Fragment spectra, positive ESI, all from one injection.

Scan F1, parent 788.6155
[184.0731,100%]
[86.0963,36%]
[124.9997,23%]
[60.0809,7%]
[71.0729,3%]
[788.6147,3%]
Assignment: Fragments are those of a phosphatidylcholine. Mass fits PC 36:1, C44H86NO8P, as [M+H]+. Only the total of carbons and double bonds is known. It comes off at 1.0 min.
Annotated peaks: 60.0809 = C3H10N+; 86.0963 = C5H12N+; 124.9997 = C2H6O4P+; 184.0731 = C5H15NO4P+; 788.6147 = precursor

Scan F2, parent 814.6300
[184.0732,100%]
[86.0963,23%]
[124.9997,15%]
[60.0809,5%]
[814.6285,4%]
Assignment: Lipid: PC 38:2 (C46H88NO8P, [M+H]+). Only the total of carbons and double bonds is known. It comes off at 1.0 min.
Annotated peaks: 60.0809 = C3H10N+; 86.0963 = C5H12N+; 124.9997 = C2H6O4P+; 184.0732 = C5H15NO4P+; 814.6285 = precursor

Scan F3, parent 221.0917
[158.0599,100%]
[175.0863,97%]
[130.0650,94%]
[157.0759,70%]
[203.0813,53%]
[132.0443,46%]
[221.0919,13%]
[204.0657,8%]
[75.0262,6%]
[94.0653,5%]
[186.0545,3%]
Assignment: C11H13N2O3+; most likely C11H12N2O3 as [M+H]+. No structure assigned. Confidence 0.95. It comes off at 1.1 min.
Annotated peaks: 94.0653 = C6H8N+; 130.0650 = C9H8N+ (loss of C2H5NO3); 132.0443 = C8H6NO+ (loss of C3H7NO2); 157.0759 = C10H9N2+ (loss of CH2O2 + H2O); 158.0599 = C10H8NO+ (loss of CH5NO2); 175.0863 = C10H11N2O+ (loss of CH2O2); 203.0813 = C11H11N2O2+ (loss of H2O); 204.0657 = C11H10NO3+ (loss of NH3); 221.0919 = precursor
Chance of each structure for C11H12N2O3 [M+H]+: Oxindolylalanine, NC(CC1C(=O)Nc2ccccc21)C(=O)O: 0.57; O=C(O)C1CC2c3ccccc3NOC2N1: 0.04; 2-(3-amino-2-oxo-3,4-dihydro-1H-quinolin-4-yl)acetic acid, NC1C(=O)Nc2ccccc2C1CC(=O)O: 0.04; O=C(O)C1CC2(O)c3ccccc3NC2N1: 0.03; not listed: 0.32

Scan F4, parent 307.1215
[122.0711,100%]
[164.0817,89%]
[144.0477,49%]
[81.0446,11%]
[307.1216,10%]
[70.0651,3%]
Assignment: C14H19N4O2S+; most likely C14H19N4O2S as [M]+. No structure assigned. Likely class: Diazines. Confidence 0.99. It comes off at 1.1 min.
Annotated peaks: 81.0446 = C4H5N2+; 122.0711 = C6H8N3+; 144.0477 = C6H10NOS+; 164.0817 = C8H10N3O+; 307.1216 = precursor
Chance of each structure for C14H19N4O2S [M]+: CC(=O)Nc1nc(C)ncc1C[n+]1csc(CCO)c1C (in silico): 0.20; CC(=O)OCCc1sc[n+](Cc2cnc(C)nc2N)c1C: 0.09; CC(=O)Nc1ccc(C[n+]2csc(CCO)c2C)c(N)n1: 0.03; not listed: 0.68

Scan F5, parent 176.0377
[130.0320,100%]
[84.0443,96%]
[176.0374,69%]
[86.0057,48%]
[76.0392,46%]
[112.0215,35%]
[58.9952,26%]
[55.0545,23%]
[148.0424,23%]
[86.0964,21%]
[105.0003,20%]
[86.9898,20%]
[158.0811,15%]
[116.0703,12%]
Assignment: Ion formula C6H10NO3S+; adduct and structure open. Likely class: Carboxylic acids and derivatives. Confidence 0.97. It comes off at 1.1 min.
Annotated peaks: 55.0545 = C4H7+; 58.9952 = C2H3S+; 76.0392 = C2H6NO2+ (loss of C4H4OS); 84.0443 = C4H6NO+ (loss of C2H4O2S); 86.0057 = C3H4NS+ (loss of C3H6O3); 86.9898 = C3H3OS+ (loss of C3H7NO2); 105.0003 = C3H5O2S+ (loss of C3H5NO); 112.0215 = C5H6NS+ (loss of CH2O2 + H2O); 116.0703 = C5H10NO2+ (loss of COS); 130.0320 = C5H8NOS+ (loss of CH2O2); 148.0424 = C5H10NO2S+ (loss of CO); 176.0374 = precursor

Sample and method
Species: Mus musculus
Mass spectrometer: Q Exactive
Preparation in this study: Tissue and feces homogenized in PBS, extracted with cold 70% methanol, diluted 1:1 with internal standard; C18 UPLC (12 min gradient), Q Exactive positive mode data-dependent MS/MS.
Material: kidney
Extract: 70% methanol
Genotype: Baat knockout
Project: BAAT knockout mouse metabolome
MassIVE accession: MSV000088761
